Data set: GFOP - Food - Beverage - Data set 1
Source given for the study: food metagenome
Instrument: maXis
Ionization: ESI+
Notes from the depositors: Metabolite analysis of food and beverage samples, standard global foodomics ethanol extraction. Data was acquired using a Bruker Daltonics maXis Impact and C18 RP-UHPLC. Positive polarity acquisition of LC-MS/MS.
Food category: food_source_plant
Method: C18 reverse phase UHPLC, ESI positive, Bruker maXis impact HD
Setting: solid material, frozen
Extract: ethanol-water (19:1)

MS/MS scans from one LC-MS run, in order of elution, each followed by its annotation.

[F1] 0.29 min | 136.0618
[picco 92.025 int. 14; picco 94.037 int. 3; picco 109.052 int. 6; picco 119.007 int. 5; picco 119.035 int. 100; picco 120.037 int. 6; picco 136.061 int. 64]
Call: The ion is C5H6N5+. Confidence 1.00.
Assigned peaks: 92.025: C4H2N3+ (loss of CH4N2); 109.052: C4H5N4+ (loss of HCN); 119.035: C5H3N4+ (loss of NH3); 136.061: C5H6N5+ (precursor)

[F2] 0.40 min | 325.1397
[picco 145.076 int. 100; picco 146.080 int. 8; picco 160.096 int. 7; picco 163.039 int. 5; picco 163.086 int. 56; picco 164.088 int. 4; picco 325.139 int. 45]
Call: C15H21N2O6+; most likely C15H20N2O6 as [M+H]+. No structure assigned. Confidence 0.97.
Assigned peaks: 145.076: C9H9N2+; 160.096: C7H14NO3+; 163.039: C9H7O3+; 163.086: C9H11N2O+; 325.139: C15H21N2O6+ (precursor)

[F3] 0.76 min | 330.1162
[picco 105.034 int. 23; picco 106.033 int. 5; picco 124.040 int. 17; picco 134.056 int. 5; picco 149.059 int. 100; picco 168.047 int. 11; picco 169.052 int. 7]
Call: C18H20NO3S+; most likely C18H19NO3S as [M+H]+. No structure assigned. Class: Benzodioxanes. Confidence 0.71.
Assigned peaks: 105.034: C7H5O+; 106.033: C3H8NOS+; 124.040: C6H6NO2+; 149.059: C9H9O2+; 168.047: C8H10NOS+

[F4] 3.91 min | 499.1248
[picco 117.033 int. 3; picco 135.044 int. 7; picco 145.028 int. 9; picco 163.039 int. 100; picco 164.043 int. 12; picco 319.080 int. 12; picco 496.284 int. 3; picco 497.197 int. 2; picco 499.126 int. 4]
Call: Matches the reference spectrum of Isochlorogenic acid A. Formula C25H24O12, ion [M+H-H2O]+, structure O=C(C=Cc1ccc(O)c(O)c1)OC1CC(O)(C(=O)O)CC(OC(=O)C=Cc2ccc(O)c(O)c2)C1O. Ambiguous: Cynarin (O=C(C=Cc1ccc(O)c(O)c1)OC1CC(OC(=O)C=Cc2ccc(O)c(O)c2)(C(=O)O)CC(O)C1O) fits too. Compound class: Organic oxygen compounds / Organooxygen compounds.
Assigned peaks: 117.033: C8H5O+; 135.044: C8H7O2+; 145.028: C9H5O2+; 163.039: C9H7O3+; 319.080: C16H15O7+; 499.126: C25H23O11+ (precursor)

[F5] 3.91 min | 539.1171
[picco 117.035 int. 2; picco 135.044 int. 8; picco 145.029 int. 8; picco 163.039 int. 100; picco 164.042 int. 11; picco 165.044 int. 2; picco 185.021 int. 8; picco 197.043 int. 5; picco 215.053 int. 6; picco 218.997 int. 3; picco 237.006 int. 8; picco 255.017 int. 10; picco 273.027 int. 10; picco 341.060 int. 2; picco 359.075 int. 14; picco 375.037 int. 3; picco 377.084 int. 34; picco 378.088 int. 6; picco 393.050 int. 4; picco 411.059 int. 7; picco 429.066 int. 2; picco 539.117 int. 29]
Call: Isochlorogenic acid A, O=C(C=Cc1ccc(O)c(O)c1)OC1CC(O)(C(=O)O)CC(OC(=O)C=Cc2ccc(O)c(O)c2)C1O or a close isomer (C25H24O12, [M+Na]+). Confidence 0.98.
Assigned peaks: 135.044: C8H7O2+; 145.029: C9H5O2+; 163.039: C9H7O3+; 185.021: C9H6NaO3+; 197.043: C7H10NaO5+; 215.053: C7H12NaO6+; 377.084: C16H18NaO9+; 539.117: C25H24NaO12+ (precursor)
Candidates for C25H24O12 [M+Na]+, with the chance of each: Isochlorogenic acid A, O=C(C=Cc1ccc(O)c(O)c1)OC1CC(O)(C(=O)O)CC(OC(=O)C=Cc2ccc(O)c(O)c2)C1O 0.22; O=C(C=Cc1ccc(O)c(O)c1)OC1CC(OC(=O)C=Cc2ccc(O)c(O)c2)C(O)C(O)(C(=O)O)C1 0.12; 1,4-Dicaffeoylquinic acid, O=C(C=Cc1ccc(O)c(O)c1)OC1C(O)CC(OC(=O)C=Cc2ccc(O)c(O)c2)(C(=O)O)CC1O 0.09; O=C(C=Cc1ccc(O)c(O)c1)OC1CCC(OC(=O)C=Cc2ccc(O)c(O)c2)(C(=O)O)C(O)C1O 0.06; O=C(C=Cc1ccc(O)c(O)c1)OC1CC(O)(C(=O)O)CC(O)C1OC(=O)C=Cc1cccc(O)c1O 0.05; other 0.46

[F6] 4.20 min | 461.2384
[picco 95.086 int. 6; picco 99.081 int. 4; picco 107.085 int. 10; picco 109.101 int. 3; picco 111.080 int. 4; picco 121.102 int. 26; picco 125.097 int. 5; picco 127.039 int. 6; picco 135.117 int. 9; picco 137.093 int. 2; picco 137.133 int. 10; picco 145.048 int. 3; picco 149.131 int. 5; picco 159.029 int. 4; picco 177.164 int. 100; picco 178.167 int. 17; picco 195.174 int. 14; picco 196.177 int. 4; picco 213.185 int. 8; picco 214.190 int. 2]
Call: The ion is C22H37O10+. Confidence 1.00.
Assigned peaks: 95.086: C7H11+; 99.081: C6H11O+; 107.085: C8H11+; 121.102: C9H13+; 125.097: C8H13O+; 127.039: C6H7O3+; 135.117: C10H15+; 137.133: C10H17+; 177.164: C13H21+; 195.174: C13H23O+; 213.185: C13H25O2+

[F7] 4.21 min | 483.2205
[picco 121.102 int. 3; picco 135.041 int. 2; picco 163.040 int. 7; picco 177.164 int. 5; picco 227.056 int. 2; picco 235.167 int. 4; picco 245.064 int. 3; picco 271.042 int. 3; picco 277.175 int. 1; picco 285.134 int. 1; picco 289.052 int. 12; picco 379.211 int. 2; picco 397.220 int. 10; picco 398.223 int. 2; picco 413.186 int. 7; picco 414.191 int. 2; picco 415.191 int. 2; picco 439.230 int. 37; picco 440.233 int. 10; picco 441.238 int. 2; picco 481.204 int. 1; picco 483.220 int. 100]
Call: C22H36NaO10+; most likely C22H36O10 as [M+Na]+. No structure assigned. Confidence 0.99.
Assigned peaks: 135.041: C6H8NaO2+; 163.040: C9H7O3+; 177.164: C13H21+; 235.167: C13H24NaO2+; 271.042: C9H12NaO8+; 289.052: C9H14NaO9+; 379.211: C21H31O6+; 397.220: C19H34NaO7+ (loss of C3H2O3); 439.230: C21H36NaO8+ (loss of CO2); 483.220: C22H36NaO10+ (precursor)

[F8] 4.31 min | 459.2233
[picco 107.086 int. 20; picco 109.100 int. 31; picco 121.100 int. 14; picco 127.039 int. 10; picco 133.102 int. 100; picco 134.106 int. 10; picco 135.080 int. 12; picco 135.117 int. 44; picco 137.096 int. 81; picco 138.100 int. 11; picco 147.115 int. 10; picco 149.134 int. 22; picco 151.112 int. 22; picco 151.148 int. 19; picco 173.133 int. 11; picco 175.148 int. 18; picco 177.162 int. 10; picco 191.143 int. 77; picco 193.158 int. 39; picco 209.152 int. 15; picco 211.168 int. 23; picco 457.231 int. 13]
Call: C22H35O10+; most likely C22H34O10 as [M+H]+. No structure assigned. Confidence 0.94.
Assigned peaks: 107.086: C8H11+; 109.100: C8H13+; 127.039: C6H7O3+; 133.102: C10H13+; 135.080: C9H11O+; 135.117: C10H15+; 137.096: C9H13O+; 151.112: C10H15O+; 151.148: C11H19+; 173.133: C13H17+; 175.148: C13H19+; 191.143: C13H19O+; 193.158: C13H21O+; 211.168: C13H23O2+
Candidates for C22H34O10 [M+H]+, with the chance of each: CC1=CC(=O)CC(C)(C)C1CCC(C)OC1OC(COC(=O)CC(=O)O)C(O)C(O)C1O 0.12; other 0.88

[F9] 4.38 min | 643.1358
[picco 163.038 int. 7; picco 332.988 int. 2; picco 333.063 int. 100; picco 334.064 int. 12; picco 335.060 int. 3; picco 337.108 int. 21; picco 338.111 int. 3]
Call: The ion is C24H28N8NaO8S2+. Confidence 0.98.
Assigned peaks: 163.038: C9H7O3+

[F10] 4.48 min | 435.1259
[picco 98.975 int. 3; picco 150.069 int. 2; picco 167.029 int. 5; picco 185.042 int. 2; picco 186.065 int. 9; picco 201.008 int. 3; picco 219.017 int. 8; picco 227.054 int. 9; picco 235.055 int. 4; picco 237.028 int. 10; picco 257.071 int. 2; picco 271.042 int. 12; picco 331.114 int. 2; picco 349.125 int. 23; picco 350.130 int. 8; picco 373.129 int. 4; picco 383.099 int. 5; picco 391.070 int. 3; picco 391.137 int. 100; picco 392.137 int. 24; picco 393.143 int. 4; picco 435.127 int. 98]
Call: C19H24NaO10+; most likely C19H24O10 as [M+Na]+. No structure assigned. Confidence 0.98.
Assigned peaks: 227.054: C10H11O6+; 271.042: C9H12NaO8+; 349.125: C16H22NaO7+ (loss of C3H2O3); 391.137: C18H24NaO8+ (loss of CO2); 435.127: C19H24NaO10+ (precursor)
Candidates for C19H24O10 [M+Na]+, with the chance of each: C=CCc1ccc(OC2OC(COC(=O)CC(=O)O)C(O)C(O)C2O)c(OC)c1 0.34; other 0.66

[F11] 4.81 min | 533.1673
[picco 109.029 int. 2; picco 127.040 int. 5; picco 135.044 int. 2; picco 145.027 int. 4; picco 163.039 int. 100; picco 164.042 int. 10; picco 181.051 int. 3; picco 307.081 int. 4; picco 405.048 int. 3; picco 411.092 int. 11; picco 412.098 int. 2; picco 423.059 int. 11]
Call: C26H29O12+; most likely C26H28O12 as [M+H]+. No structure assigned. Class: Cinnamic acids and derivatives. Confidence 0.98.
Assigned peaks: 127.040: C6H7O3+; 163.039: C9H7O3+; 411.092: C18H19O11+
Candidates for C26H28O12 [M+H]+, with the chance of each: O=C(O)CC(=O)OCC1OC(OCCc2ccccc2)C(O)C(O)C1OC(=O)C=Cc1ccc(O)c(O)c1 (in silico) 0.11; other 0.89

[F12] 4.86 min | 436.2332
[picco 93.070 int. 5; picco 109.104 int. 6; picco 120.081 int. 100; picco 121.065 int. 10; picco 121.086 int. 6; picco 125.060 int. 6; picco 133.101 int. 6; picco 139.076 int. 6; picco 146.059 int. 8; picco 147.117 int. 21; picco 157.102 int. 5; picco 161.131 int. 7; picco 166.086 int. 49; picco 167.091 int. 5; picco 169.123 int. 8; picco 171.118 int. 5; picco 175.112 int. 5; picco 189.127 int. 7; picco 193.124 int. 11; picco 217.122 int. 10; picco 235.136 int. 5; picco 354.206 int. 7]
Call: C23H34NO7+; most likely C23H33NO7 as [M+H]+. No structure assigned. Class: Carboxylic acids and derivatives. Confidence 0.90.
Assigned peaks: 93.070: C7H9+; 120.081: C8H10N+; 121.065: C8H9O+; 125.060: C7H9O2+; 133.101: C10H13+; 139.076: C8H11O2+; 146.059: C9H8NO+; 147.117: C11H15+; 166.086: C9H12NO2+; 169.123: C10H17O2+; 175.112: C12H15O+; 189.127: C13H17O+; 217.122: C14H17O2+; 354.206: C22H28NO3+ (loss of CH6O4)

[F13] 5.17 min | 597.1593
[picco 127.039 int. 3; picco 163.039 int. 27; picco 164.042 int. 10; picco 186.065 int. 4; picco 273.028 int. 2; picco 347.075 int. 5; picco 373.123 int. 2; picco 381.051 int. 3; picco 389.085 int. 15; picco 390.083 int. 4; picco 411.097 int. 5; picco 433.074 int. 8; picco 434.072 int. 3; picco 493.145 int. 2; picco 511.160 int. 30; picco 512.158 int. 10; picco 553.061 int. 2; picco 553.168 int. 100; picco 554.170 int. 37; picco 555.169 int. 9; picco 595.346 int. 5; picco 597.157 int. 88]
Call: C28H30NaO13+; most likely C28H30O13 as [M+Na]+. No structure assigned. Class: Organooxygen compounds. Confidence 0.94.
Assigned peaks: 163.039: C9H7O3+; 347.075: C17H15O8+; 389.085: C17H18NaO9+; 433.074: C18H18NaO11+; 511.160: C27H27O10+ (loss of CH3NaO3); 553.168: C27H30NaO11+ (loss of CO2); 597.157: C28H30NaO13+ (precursor)

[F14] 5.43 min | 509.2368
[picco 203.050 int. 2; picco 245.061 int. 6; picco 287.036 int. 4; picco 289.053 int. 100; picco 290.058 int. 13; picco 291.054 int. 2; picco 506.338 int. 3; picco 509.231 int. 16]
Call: C24H38NaO10+; most likely C24H38O10 as [M+Na]+. No structure assigned. Confidence 0.96.
Assigned peaks: 289.053: C9H14NaO9+; 509.231: C24H38NaO10+ (precursor)

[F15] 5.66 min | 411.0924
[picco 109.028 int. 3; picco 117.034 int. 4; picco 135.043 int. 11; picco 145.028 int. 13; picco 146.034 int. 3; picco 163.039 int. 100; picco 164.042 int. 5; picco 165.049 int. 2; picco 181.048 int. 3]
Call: The ion is C18H19O11+. Confidence 0.99.
Assigned peaks: 117.034: C8H5O+; 135.043: C8H7O2+; 145.028: C9H5O2+; 163.039: C9H7O3+

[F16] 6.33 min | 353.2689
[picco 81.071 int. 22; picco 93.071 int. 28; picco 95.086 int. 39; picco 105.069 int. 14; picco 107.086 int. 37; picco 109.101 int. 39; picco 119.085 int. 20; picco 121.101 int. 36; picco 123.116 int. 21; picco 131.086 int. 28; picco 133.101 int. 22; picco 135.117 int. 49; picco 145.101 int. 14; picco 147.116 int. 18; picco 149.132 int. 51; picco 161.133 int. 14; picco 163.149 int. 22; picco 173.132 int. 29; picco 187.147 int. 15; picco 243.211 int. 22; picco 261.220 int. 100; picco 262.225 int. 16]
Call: The ion is C21H37O4+. Class: Fatty Acyls. Confidence 1.00.
Assigned peaks: 93.071: C7H9+; 95.086: C7H11+; 105.069: C8H9+; 107.086: C8H11+; 109.101: C8H13+; 119.085: C9H11+; 121.101: C9H13+; 123.116: C9H15+; 131.086: C10H11+; 133.101: C10H13+; 135.117: C10H15+; 145.101: C11H13+; 149.132: C11H17+; 161.133: C12H17+; 163.149: C12H19+; 173.132: C13H17+; 187.147: C14H19+; 243.211: C18H27+; 261.220: C18H29O+ (loss of C3H8O3)

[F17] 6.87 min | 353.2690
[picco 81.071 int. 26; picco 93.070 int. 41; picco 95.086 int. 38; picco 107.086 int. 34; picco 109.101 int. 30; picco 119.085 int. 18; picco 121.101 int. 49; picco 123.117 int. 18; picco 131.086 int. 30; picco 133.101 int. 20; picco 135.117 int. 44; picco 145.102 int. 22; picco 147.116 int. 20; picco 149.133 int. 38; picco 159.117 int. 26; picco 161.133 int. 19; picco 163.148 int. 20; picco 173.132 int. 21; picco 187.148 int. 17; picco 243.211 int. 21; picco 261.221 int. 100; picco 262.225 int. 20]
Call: The ion is C21H37O4+. Class: Fatty Acyls. Confidence 1.00.
Assigned peaks: 81.071: C6H9+; 93.070: C7H9+; 95.086: C7H11+; 107.086: C8H11+; 109.101: C8H13+; 119.085: C9H11+; 121.101: C9H13+; 123.117: C9H15+; 131.086: C10H11+; 133.101: C10H13+; 135.117: C10H15+; 145.102: C11H13+; 149.133: C11H17+; 159.117: C12H15+; 161.133: C12H17+; 163.148: C12H19+; 173.132: C13H17+; 187.148: C14H19+; 243.211: C18H27+; 261.221: C18H29O+ (loss of C3H8O3)

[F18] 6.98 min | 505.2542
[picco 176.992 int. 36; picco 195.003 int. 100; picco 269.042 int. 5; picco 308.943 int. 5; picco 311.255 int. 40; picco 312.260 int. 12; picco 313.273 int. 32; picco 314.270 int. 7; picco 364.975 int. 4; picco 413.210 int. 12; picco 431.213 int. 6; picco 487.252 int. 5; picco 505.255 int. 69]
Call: C22H43NaO9P+; most likely C22H43O9P as [M+Na]+. No structure assigned. Class: Glycerophospholipids. Confidence 0.99.
Assigned peaks: 176.992: C3H7NaO5P+; 195.003: C3H9NaO6P+; 311.255: C17H36NaO3+; 313.273: C19H37O3+; 505.255: C22H43NaO9P+ (precursor)

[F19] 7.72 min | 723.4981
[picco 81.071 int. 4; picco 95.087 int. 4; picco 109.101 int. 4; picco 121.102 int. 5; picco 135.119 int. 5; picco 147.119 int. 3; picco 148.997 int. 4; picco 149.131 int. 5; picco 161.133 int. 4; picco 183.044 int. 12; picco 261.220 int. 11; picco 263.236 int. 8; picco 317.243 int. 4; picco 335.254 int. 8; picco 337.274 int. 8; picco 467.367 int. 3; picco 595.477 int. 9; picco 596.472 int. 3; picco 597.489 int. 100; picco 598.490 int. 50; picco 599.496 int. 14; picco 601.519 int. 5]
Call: C41H72O8P+; most likely C41H71O8P as [M+H]+. No structure assigned. Confidence 0.99.
Assigned peaks: 109.101: C8H13+; 121.102: C9H13+; 183.044: C12H7O2+; 261.220: C18H29O+; 263.236: C18H31O+; 337.274: C21H37O3+; 597.489: C39H65O4+; 601.519: C39H69O4+
Candidates for C41H71O8P [M+H]+, with the chance of each: CCC=CCC=CCC=CCCCCCCCC(=O)OC(COC(=O)CCCCCCCC=CCC=CCCCCC)COP(=O)(O)OCC 0.30; other 0.70

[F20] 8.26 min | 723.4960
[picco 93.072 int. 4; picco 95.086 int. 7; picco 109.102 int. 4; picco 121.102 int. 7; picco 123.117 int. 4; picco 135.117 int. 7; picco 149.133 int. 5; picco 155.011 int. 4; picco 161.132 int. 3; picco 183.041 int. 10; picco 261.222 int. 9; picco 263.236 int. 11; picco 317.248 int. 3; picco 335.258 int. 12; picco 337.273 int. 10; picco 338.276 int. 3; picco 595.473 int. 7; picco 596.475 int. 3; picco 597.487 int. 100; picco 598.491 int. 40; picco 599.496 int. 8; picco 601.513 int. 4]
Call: C41H72O8P+; most likely C41H71O8P as [M+H]+. No structure assigned. Confidence 0.99.
Assigned peaks: 95.086: C7H11+; 121.102: C9H13+; 123.117: C9H15+; 135.117: C10H15+; 149.133: C11H17+; 155.011: C3H8O5P+; 183.041: C5H12O5P+; 261.222: C18H29O+; 335.258: C21H35O3+; 337.273: C21H37O3+; 595.473: C39H63O4+
Candidates for C41H71O8P [M+H]+, with the chance of each: CCC=CCC=CCC=CCCCCCCCC(=O)OC(COC(=O)CCCCCCCC=CCC=CCCCCC)COP(=O)(O)OCC 0.30; other 0.70

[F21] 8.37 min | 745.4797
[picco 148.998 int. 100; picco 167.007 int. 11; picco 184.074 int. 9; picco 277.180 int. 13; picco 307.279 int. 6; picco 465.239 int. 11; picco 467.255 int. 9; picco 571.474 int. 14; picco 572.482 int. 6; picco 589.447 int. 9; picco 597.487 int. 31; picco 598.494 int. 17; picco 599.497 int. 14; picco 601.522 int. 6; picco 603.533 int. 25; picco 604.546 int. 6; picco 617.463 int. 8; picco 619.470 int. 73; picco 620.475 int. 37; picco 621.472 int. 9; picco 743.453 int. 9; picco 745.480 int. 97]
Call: C41H71NaO8P+; most likely C41H71O8P as [M+Na]+. No structure assigned. Class: Glycerophospholipids. Confidence 0.92.
Assigned peaks: 148.998: C2H7NaO4P+; 167.007: C2H9NaO5P+; 277.180: C17H25O3+; 465.239: C25H38O6P+; 603.533: C39H71O4+; 745.480: C41H71NaO8P+ (precursor)
Candidates for C41H71O8P [M+Na]+, with the chance of each: CCC=CCC=CCC=CCCCCCCCC(=O)OC(COC(=O)CCCCCCCC=CCC=CCCCCC)COP(=O)(O)OCC 0.30; other 0.70

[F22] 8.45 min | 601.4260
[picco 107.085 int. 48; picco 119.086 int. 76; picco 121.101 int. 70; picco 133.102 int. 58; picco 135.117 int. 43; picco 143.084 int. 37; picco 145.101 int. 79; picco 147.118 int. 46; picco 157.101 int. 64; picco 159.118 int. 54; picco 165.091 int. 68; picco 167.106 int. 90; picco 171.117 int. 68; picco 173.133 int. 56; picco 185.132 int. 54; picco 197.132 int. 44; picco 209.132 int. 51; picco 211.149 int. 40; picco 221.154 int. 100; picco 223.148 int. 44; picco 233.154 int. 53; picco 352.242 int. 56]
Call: The ion is C40H57O4+. Class: Prenol lipids. Confidence 1.00.
Assigned peaks: 107.085: C8H11+; 119.086: C9H11+; 121.101: C9H13+; 133.102: C10H13+; 135.117: C10H15+; 145.101: C11H13+; 157.101: C12H13+; 159.118: C12H15+; 165.091: C10H13O2+; 167.106: C10H15O2+; 171.117: C13H15+; 173.133: C13H17+; 185.132: C14H17+; 197.132: C15H17+; 209.132: C16H17+; 221.154: C14H21O2+; 223.148: C17H19+; 233.154: C15H21O2+

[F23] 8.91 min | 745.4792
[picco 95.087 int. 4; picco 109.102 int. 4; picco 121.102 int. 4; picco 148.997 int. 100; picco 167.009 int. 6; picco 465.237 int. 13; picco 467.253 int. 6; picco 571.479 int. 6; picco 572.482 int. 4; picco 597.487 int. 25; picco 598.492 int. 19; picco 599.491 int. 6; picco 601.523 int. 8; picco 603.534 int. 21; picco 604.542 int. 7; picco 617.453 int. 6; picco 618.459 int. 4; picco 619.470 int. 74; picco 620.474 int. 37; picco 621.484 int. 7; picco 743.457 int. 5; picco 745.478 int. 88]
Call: C41H71NaO8P+; most likely C41H71O8P as [M+Na]+. No structure assigned. Class: Glycerophospholipids. Confidence 0.94.
Assigned peaks: 109.102: C8H13+; 148.997: C2H7NaO4P+; 167.009: C2H9NaO5P+; 465.237: C23H39NaO6P+; 467.253: C23H41NaO6P+; 598.492: C37H67NaO4+•; 603.534: C39H71O4+; 621.484: C39H66NaO4+; 745.478: C41H71NaO8P+ (precursor)
Candidates for C41H71O8P [M+Na]+, with the chance of each: CCC=CCC=CCC=CCCCCCCCC(=O)OC(COC(=O)CCCCCCCC=CCC=CCCCCC)COP(=O)(O)OCC 0.30; other 0.70

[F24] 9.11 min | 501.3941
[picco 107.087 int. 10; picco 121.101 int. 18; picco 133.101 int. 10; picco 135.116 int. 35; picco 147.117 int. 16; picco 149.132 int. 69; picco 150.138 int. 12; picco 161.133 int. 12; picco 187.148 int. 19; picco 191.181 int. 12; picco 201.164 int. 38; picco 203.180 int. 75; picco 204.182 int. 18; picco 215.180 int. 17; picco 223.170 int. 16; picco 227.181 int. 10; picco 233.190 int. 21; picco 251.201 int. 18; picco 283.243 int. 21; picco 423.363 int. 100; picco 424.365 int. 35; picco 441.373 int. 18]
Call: The ion is C32H53O4+. Class: Prenol lipids. Confidence 1.00.
Assigned peaks: 121.101: C9H13+; 133.101: C10H13+; 135.116: C10H15+; 147.117: C11H15+; 149.132: C11H17+; 161.133: C12H17+; 187.148: C14H19+; 201.164: C15H21+; 203.180: C15H23+; 233.190: C16H25O+; 251.201: C16H27O2+; 283.243: C21H31+; 423.363: C30H47O+ (loss of C2H6O3); 441.373: C30H49O2+ (loss of C2H4O2)

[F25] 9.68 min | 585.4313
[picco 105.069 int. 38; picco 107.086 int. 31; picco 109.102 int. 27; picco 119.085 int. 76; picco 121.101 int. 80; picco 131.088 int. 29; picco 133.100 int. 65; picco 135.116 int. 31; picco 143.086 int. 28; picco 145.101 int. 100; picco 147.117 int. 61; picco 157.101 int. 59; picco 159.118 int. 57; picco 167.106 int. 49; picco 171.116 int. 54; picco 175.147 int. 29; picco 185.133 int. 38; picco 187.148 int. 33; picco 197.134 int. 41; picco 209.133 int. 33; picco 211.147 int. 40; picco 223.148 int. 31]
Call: Formula C40H56O3, ion [M+H]+. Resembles Antheraxanthin (CC(C=CC=C(C)C=CC1=C(C)CC(O)CC1(C)C)=CC=CC=C(C)C=CC=C(C)C=CC12OC1(C)CC(O)CC2(C)C) but not peak for peak; possibly an isomer. Compound class: Lipids and lipid-like molecules > Prenol lipids.
Assigned peaks: 105.069: C8H9+; 107.086: C8H11+; 109.102: C8H13+; 119.085: C9H11+; 121.101: C9H13+; 135.116: C10H15+; 143.086: C11H11+; 145.101: C11H13+; 147.117: C11H15+; 157.101: C12H13+; 159.118: C12H15+; 171.116: C13H15+; 185.133: C14H17+; 187.148: C14H19+; 209.133: C16H17+; 223.148: C17H19+
